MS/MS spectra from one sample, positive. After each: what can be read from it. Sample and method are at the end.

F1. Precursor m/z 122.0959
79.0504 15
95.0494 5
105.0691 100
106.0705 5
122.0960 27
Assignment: Ion formula C8H12N+; adduct and structure open. (p = 1.00). Retention 3.2 min.
Annotated peaks: 105.0691: C8H9+ loss of NH3 | 122.0960: C8H12N+ precursor

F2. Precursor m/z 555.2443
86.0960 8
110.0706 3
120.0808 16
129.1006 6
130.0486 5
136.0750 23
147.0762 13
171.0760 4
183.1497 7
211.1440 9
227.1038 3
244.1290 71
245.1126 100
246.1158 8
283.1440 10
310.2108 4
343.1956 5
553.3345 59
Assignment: Likely formula C28H34N4O8 ([M+H]+, ion C28H35N4O8+). (p = 0.97). Retention 2.4 min.
Structure candidates for C28H34N4O8 [M+H]+, most likely first: NC(Cc1ccccc1)C(=O)NC(Cc1ccc(O)cc1)C(=O)N1CCCC1C(=O)NC(CCC(=O)O)C(=O)O (in silico) 21% | none of these 79%
Annotated peaks: 86.0960: C5H12N+ | 120.0808: C8H10N+ | 129.1006: C6H13N2O+ | 130.0486: C5H8NO3+ | 136.0750: C8H10NO+ | 147.0762: C5H11N2O3+ | 183.1497: C10H19N2O+ | 211.1440: C11H19N2O2+ | 244.1290: C10H18N3O4+ | 245.1126: C10H17N2O5+ | 283.1440: C17H19N2O2+ | 310.2108: C16H28N3O3+ | 343.1956: C15H27N4O5+

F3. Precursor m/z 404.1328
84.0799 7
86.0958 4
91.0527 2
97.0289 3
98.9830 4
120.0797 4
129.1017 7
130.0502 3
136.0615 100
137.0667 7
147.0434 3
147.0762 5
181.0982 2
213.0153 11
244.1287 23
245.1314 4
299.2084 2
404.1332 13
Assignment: Likely formula C14H22N5O7P ([M+H]+, ion C14H23N5O7P+). (p = 0.96). Retention 2.2 min.
Annotated peaks: 84.0799: C5H10N+ | 129.1017: C6H13N2O+ | 147.0762: C5H11N2O3+ | 404.1332: C14H23N5O7P+ precursor

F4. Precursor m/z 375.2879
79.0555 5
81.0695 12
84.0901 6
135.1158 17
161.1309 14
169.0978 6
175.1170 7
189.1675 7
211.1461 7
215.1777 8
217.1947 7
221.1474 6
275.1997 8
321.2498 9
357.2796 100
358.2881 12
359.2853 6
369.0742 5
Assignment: Ion formula C24H39O3+; adduct and structure open. Class: Steroids and steroid derivatives. (p = 0.99). Retention 3.6 min.
Annotated peaks: 81.0695: C6H9+ | 135.1158: C10H15+ | 161.1309: C12H17+ | 215.1777: C16H23+ | 217.1947: C16H25+ | 275.1997: C18H27O2+ | 357.2796: C24H37O2+ loss of H2O

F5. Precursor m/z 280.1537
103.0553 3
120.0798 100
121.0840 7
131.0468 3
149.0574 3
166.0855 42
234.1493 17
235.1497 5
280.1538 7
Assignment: Ion formula C15H22NO4+; adduct and structure open. Class: Carboxylic acids and derivatives. (p = 1.00). Retention 3.0 min.
Annotated peaks: 120.0798: C8H10N+ | 166.0855: C9H12NO2+ | 234.1493: C14H20NO2+ loss of CH2O2 | 280.1538: C15H22NO4+ precursor

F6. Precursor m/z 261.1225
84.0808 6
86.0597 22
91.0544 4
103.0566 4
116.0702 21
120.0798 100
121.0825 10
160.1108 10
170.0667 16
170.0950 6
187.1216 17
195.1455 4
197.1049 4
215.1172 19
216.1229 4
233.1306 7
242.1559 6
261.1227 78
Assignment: Ion formula C14H17N2O3+; adduct and structure open. (p = 1.00). Retention 2.3 min.
Annotated peaks: 84.0808: C5H10N+ | 86.0597: C4H8NO+ | 116.0702: C5H10NO2+ | 120.0798: C8H10N+ | 160.1108: C11H14N+ | 170.0667: C7H10N2O3+• | 170.0950: C12H12N+ loss of C2H5NO3 | 187.1216: C12H15N2+ loss of C2H2O3 | 215.1172: C13H15N2O+ loss of CH2O2 | 261.1227: C14H17N2O3+ precursor

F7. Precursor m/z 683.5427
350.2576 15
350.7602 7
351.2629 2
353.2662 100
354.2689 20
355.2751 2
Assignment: Ion formula C38H76NaO8+; adduct and structure open. (p = 0.99). Retention 6.2 min.

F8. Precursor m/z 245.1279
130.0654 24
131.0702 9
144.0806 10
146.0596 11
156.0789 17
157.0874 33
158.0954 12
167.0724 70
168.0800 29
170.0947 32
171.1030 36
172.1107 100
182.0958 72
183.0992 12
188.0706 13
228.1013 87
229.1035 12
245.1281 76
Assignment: Ion formula C14H17N2O2+; adduct and structure open. (p = 1.00). Retention 2.3 min.
Annotated peaks: 130.0654: C9H8N+ | 144.0806: C10H10N+ | 146.0596: C9H8NO+ loss of C5H9NO | 156.0789: C11H10N+ loss of C3H7NO2 | 157.0874: C11H11N+• | 158.0954: C11H12N+ loss of C3H5NO2 | 167.0724: C12H9N+• | 168.0800: C12H10N+ loss of C2H7NO2 | 170.0947: C12H12N+ loss of C2H5NO2 | 171.1030: C12H13N+• | 172.1107: C12H14N+ loss of C2H3NO2 | 182.0958: C13H12N+ loss of CH5NO2 | 188.0706: C11H10NO2+ loss of C3H7N | 228.1013: C14H14NO2+ loss of NH3 | 245.1281: C14H17N2O2+ precursor

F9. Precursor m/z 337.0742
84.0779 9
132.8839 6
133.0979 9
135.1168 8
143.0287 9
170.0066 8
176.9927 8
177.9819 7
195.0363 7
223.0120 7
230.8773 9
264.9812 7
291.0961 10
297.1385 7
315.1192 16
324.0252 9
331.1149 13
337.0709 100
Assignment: No annotation. Retention 4.2 min.

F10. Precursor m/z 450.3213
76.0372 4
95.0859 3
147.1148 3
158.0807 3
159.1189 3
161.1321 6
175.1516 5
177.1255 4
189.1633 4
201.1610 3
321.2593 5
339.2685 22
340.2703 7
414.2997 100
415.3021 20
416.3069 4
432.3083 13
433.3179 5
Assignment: [M+H]+ of C26H43NO5. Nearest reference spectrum Glycoursodeoxycholic acid, CC(CCC(=O)NCC(=O)O)C1CCC2C3C(O)CC4CC(O)CCC4(C)C3CCC12C; the fit is partial, so an isomer is as likely. The spectrum does not separate it from glycodeoxycholic acid (CC(CCC(=O)NCC(=O)O)C1CCC2C3CCC4CC(O)CCC4(C)C3CC(O)C12C). Retention 3.2 min.
Annotated peaks: 158.0807: C7H12NO3+ | 161.1321: C12H17+ | 177.1255: C12H17O+ | 189.1633: C14H21+ | 339.2685: C24H35O+ | 414.2997: C26H40NO3+ loss of 2 H2O | 432.3083: C26H42NO4+ loss of H2O

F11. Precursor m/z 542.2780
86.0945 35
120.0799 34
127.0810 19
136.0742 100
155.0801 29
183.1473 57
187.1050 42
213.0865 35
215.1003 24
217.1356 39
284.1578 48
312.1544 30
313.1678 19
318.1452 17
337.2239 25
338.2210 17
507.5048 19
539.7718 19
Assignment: Unknown. Retention 3.1 min.

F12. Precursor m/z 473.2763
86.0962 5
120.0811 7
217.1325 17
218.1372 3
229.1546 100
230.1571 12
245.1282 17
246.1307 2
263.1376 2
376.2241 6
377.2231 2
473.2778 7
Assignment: Likely formula C25H36N4O5 ([M+H]+, ion C25H37N4O5+). Class: Polypeptides. (p = 1.00). Retention 2.6 min.
Structure candidates for C25H36N4O5 [M+H]+, most likely first: CCC(C)C(NC(=O)C1CCCN1C(=O)C(Cc1ccccc1)NC(=O)C1CCCN1)C(=O)O (in silico) 19% | CC(C)CC(NC(=O)C1CCCN1C(=O)C(Cc1ccccc1)NC(=O)C1CCCN1)C(=O)O (in silico) 3% | none of these 78%
Annotated peaks: 86.0962: C5H12N+ | 120.0811: C8H10N+ | 217.1325: C13H17N2O+ | 229.1546: C11H21N2O3+ | 245.1282: C14H17N2O2+ | 473.2778: C25H37N4O5+ precursor

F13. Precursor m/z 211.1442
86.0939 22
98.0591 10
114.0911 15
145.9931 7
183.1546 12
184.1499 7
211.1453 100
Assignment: Not annotated. Retention 7.6 min.

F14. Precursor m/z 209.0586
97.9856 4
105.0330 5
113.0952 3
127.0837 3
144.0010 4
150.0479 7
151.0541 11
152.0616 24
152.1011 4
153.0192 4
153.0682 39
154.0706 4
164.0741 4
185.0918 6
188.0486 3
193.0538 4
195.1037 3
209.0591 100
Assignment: Likely formula C14H8O2 ([M+H]+, ion C14H9O2+). (p = 0.92). Retention 3.6 min.
Structure candidates for C14H8O2 [M+H]+, most likely first: Phenanthrenequinone, O=C1C(=O)c2ccccc2-c2ccccc21 22% | none of these 78%
Annotated peaks: 105.0330: C7H5O+ | 151.0541: C12H7+ loss of C2H2O2 | 152.0616: C12H8+• | 153.0682: C12H9+ loss of C2O2 | 209.0591: C14H9O2+ precursor

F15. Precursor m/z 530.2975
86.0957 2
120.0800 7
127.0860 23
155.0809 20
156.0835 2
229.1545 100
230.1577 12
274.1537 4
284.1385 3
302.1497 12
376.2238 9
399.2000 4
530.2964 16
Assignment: Likely formula C27H39N5O6 ([M+H]+, ion C27H40N5O6+). (p = 0.99). Retention 2.7 min.
Structure candidates for C27H39N5O6 [M+H]+, most likely first: CCC(C)C(NC(=O)C1CCCN1C(=O)C(Cc1ccccc1)NC(=O)C1CCCN1C(=O)CN)C(=O)O 49% | CC(C)CC(NC(=O)C1CCCN1C(=O)C(Cc1ccccc1)NC(=O)C1CCCN1C(=O)CN)C(=O)O 21% | none of these 30%
Annotated peaks: 120.0800: C8H10N+ | 127.0860: C6H11N2O+ | 155.0809: C7H11N2O2+ | 229.1545: C11H21N2O3+ | 302.1497: C16H20N3O3+ | 530.2964: C27H40N5O6+ precursor

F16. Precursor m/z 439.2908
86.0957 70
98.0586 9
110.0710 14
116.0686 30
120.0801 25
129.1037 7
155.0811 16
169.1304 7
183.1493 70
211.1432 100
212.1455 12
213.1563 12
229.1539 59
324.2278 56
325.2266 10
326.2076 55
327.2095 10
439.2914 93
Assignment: Likely formula C22H38N4O5 ([M+H]+, ion C22H39N4O5+). (p = 0.95). Retention 2.6 min.
Structure candidates for C22H38N4O5 [M+H]+, most likely first: CC(C)CC(N)C(=O)N1CCCC1C(=O)NC(CC(C)C)C(=O)N1CCCC1C(=O)O (in silico) 7% | CCC(C)C(N)C(=O)N1CCCC1C(=O)NC(CC(C)C)C(=O)N1CCCC1C(=O)O (in silico) 4% | CCC(C)C(NC(=O)C1CCCN1C(=O)C(N)CC(C)C)C(=O)N1CCCC1C(=O)O (in silico) 3% | none of these 86%
Annotated peaks: 86.0957: C5H12N+ | 98.0586: C5H8NO+ | 110.0710: C5H8N3+ | 120.0801: C8H10N+ | 155.0811: C7H11N2O2+ | 183.1493: C10H19N2O+ | 211.1432: C11H19N2O2+ | 229.1539: C11H21N2O3+ | 324.2278: C17H30N3O3+ | 325.2266: C21H29N2O+ | 439.2914: C22H39N4O5+ precursor

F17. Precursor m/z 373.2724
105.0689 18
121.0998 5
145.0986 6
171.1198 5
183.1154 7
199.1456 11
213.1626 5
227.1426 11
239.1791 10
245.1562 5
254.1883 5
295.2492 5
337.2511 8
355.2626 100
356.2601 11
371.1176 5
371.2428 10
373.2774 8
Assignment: Ion formula C24H37O3+; adduct and structure open. (p = 0.99). Retention 3.5 min.
Annotated peaks: 105.0689: C8H9+ | 121.0998: C9H13+ | 183.1154: C14H15+ | 213.1626: C16H21+ | 227.1426: C16H19O+ | 239.1791: C18H23+ | 337.2511: C24H33O+ loss of 2 H2O | 355.2626: C24H35O2+ loss of H2O

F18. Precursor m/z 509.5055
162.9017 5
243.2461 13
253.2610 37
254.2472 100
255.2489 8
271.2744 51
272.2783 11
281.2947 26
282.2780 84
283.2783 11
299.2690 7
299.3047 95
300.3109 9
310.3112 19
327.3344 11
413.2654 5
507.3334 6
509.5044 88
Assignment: Likely formula C32H64N2O2 ([M+H]+, ion C32H65N2O2+). (p = 0.91). Retention 9.3 min.
Structure candidates for C32H64N2O2 [M+H]+, most likely first: N-[2-(tetradecanoylamino)ethyl]hexadecanamide, CCCCCCCCCCCCCCCC(=O)NCCNC(=O)CCCCCCCCCCCCC 50% | none of these 50%
Annotated peaks: 253.2610: C16H33N2+ | 254.2472: C16H32NO+ | 271.2744: C16H35N2O+ | 281.2947: C18H37N2+ | 282.2780: C18H36NO+ | 299.2690: C17H35N2O2+ | 299.3047: C18H39N2O+ | 310.3112: C20H40NO+ | 327.3344: C20H43N2O+ | 509.5044: C32H65N2O2+ precursor

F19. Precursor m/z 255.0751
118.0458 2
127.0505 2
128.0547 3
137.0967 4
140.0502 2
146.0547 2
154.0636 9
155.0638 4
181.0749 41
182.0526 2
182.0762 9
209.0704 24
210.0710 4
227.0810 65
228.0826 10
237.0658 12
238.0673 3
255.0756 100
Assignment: Likely formula C14H10N2O3 ([M+H]+, ion C14H11N2O3+). (p = 0.97). Retention 3.1 min.
Structure candidates for C14H10N2O3 [M+H]+, most likely first: 9H-Pyrido(3,4-b)indole-3-carboxylic acid, 1-acetyl-, CC(=O)c1nc(C(=O)O)cc2c1[nH]c1ccccc12 15% | O=C(O)c1cc2c([nH]c3ccccc32)c(C=CO)n1 (in silico) 10% | none of these 75%
Annotated peaks: 154.0636: C11H8N+ | 181.0749: C12H9N2+ loss of C2H2O3 | 209.0704: C13H9N2O+ loss of CH2O2 | 227.0810: C13H11N2O2+ loss of CO | 237.0658: C14H9N2O2+ loss of H2O | 255.0756: C14H11N2O3+ precursor

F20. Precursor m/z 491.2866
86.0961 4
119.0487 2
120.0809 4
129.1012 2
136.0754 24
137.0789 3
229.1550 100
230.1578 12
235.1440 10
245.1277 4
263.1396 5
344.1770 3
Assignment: Ion formula C25H39N4O6+; adduct and structure open. (p = 0.99). Retention 2.5 min.
Annotated peaks: 86.0961: C5H12N+ | 136.0754: C8H10NO+ | 229.1550: C11H21N2O3+ | 235.1440: C13H19N2O2+ | 263.1396: C14H19N2O3+

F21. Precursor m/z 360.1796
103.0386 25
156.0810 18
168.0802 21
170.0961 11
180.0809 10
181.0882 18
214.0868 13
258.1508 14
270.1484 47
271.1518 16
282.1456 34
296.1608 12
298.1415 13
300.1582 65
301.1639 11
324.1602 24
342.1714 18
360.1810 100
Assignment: Likely formula C20H25NO5 ([M+H]+, ion C20H26NO5+). (p = 0.94). Retention 3.2 min.
Annotated peaks: 103.0386: C4H7O3+ | 156.0810: C11H10N+ | 168.0802: C12H10N+ | 170.0961: C12H12N+ | 180.0809: C13H10N+ | 181.0882: C13H11N+• | 214.0868: C13H12NO2+ | 270.1484: C17H20NO2+ loss of C3H6O3 | 298.1415: C18H20NO3+ loss of C2H6O2 | 300.1582: C18H22NO3+ loss of C2H4O2 | 324.1602: C20H22NO3+ loss of 2 H2O | 360.1810: C20H26NO5+ precursor

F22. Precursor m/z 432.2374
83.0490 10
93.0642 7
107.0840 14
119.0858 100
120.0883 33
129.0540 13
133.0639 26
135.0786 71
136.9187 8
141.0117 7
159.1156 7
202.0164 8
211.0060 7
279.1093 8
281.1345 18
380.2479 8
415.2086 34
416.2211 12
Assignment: Ion formula C24H34NO6+; adduct and structure open. (p = 0.98). Retention 4.0 min.
Annotated peaks: 83.0490: C5H7O+ | 107.0840: C8H11+ | 119.0858: C9H11+ | 129.0540: C6H9O3+ | 133.0639: C9H9O+ | 135.0786: C9H11O+ | 159.1156: C12H15+ | 415.2086: C24H31O6+ loss of NH3

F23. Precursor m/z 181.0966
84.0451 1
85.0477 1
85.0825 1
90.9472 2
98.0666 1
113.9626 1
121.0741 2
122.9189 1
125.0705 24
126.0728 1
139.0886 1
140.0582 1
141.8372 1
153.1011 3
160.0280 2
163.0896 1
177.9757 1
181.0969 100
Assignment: Ion formula C9H13N2O2+; adduct and structure open. Possibly formed in the source. (p = 0.94). Retention 2.2 min.
Annotated peaks: 84.0451: C4H6NO+ loss of C5H7NO | 125.0705: C6H9N2O+ loss of C3H4O | 153.1011: C8H13N2O+ loss of CO | 181.0969: C9H13N2O2+ precursor

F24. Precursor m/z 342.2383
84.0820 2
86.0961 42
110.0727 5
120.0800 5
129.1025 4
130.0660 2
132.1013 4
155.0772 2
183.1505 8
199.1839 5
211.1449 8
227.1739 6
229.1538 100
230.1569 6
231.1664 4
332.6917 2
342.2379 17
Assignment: [M+H]+ of C17H31N3O4: diprotin A, CCC(C)C(N)C(=O)N1CCCC1C(=O)NC(C(=O)O)C(C)CC, or an isomer much like it. (p = 0.91). Retention 2.4 min.
Structure candidates for C17H31N3O4 [M+H]+, most likely first: diprotin A, CCC(C)C(N)C(=O)N1CCCC1C(=O)NC(C(=O)O)C(C)CC 32% | Leu-Pro-Ile, CCC(C)C(NC(=O)C1CCCN1C(=O)C(N)CC(C)C)C(=O)O 6% | Ile-Pro-Leu, CCC(C)C(N)C(=O)N1CCCC1C(=O)NC(CC(C)C)C(=O)O 4% | Leu-Pro-Leu, CC(C)CC(N)C(=O)N1CCCC1C(=O)NC(CC(C)C)C(=O)O 3% | none of these 55%
Annotated peaks: 86.0961: C5H12N+ | 120.0800: C8H10N+ | 132.1013: C6H14NO2+ | 227.1739: C12H23N2O2+ | 229.1538: C11H21N2O3+ | 342.2379: C17H32N3O4+ precursor

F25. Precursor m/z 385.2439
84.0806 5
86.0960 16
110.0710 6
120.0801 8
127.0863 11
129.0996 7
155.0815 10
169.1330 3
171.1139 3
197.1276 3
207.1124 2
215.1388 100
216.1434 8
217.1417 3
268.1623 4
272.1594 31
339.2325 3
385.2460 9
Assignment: Likely formula C18H32N4O5 ([M+H]+, ion C18H33N4O5+). Class: Polypeptides. (p = 0.96). Retention 2.4 min.
Structure candidates for C18H32N4O5 [M+H]+, most likely first: CCC(C)C(N)C(=O)NCC(=O)N1CCCC1C(=O)NC(C(=O)O)C(C)C (in silico) 11% | CC(C)CC(N)C(=O)NCC(=O)N1CCCC1C(=O)NC(C(=O)O)C(C)C (in silico) 11% | none of these 78%
Annotated peaks: 84.0806: C5H10N+ | 86.0960: C5H12N+ | 110.0710: C5H8N3+ | 120.0801: C8H10N+ | 127.0863: C6H11N2O+ | 155.0815: C7H11N2O2+ | 215.1388: C10H19N2O3+ | 268.1623: C13H22N3O3+ | 272.1594: C12H22N3O4+ | 385.2460: C18H33N4O5+ precursor

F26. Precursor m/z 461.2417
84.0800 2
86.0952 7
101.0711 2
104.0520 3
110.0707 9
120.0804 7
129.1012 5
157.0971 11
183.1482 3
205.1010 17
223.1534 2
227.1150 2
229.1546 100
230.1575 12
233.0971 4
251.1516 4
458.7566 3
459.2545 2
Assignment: Ion formula C20H37N4O6S+; adduct and structure open. (p = 1.00). Retention 2.5 min.
Annotated peaks: 86.0952: C5H12N+ | 110.0707: C5H8N3+ | 120.0804: C8H10N+ | 129.1012: C6H13N2O+ | 157.0971: C7H13N2O2+ | 229.1546: C11H21N2O3+

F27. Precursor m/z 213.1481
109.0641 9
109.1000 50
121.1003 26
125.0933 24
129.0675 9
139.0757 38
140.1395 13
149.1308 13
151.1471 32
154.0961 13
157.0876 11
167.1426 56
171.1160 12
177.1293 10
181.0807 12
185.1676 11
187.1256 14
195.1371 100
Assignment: Ion formula C12H21O3+; adduct and structure open. (p = 1.00). Retention 3.7 min.
Annotated peaks: 109.0641: C7H9O+ | 109.1000: C8H13+ | 121.1003: C9H13+ loss of C3H8O3 | 139.0757: C8H11O2+ loss of C4H10O | 149.1308: C11H17+ loss of CH2O2 + H2O | 151.1471: C11H19+ loss of CH2O3 | 167.1426: C11H19O+ loss of CH2O2 | 195.1371: C12H19O2+ loss of H2O

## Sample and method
Species named by the depositors: Homo sapiens
Mass spectrometer: maXis
Material: culture supernatant
Setting: anaerobic
Extract: SPE, 100% methanol elution
Method: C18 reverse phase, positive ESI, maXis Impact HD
Medium: reinforced clostridial medium
Strain: Propionibacterium acnes HL036PA1
Dataset: HMP cultures full set
Tags: bacteria, cultures, gut
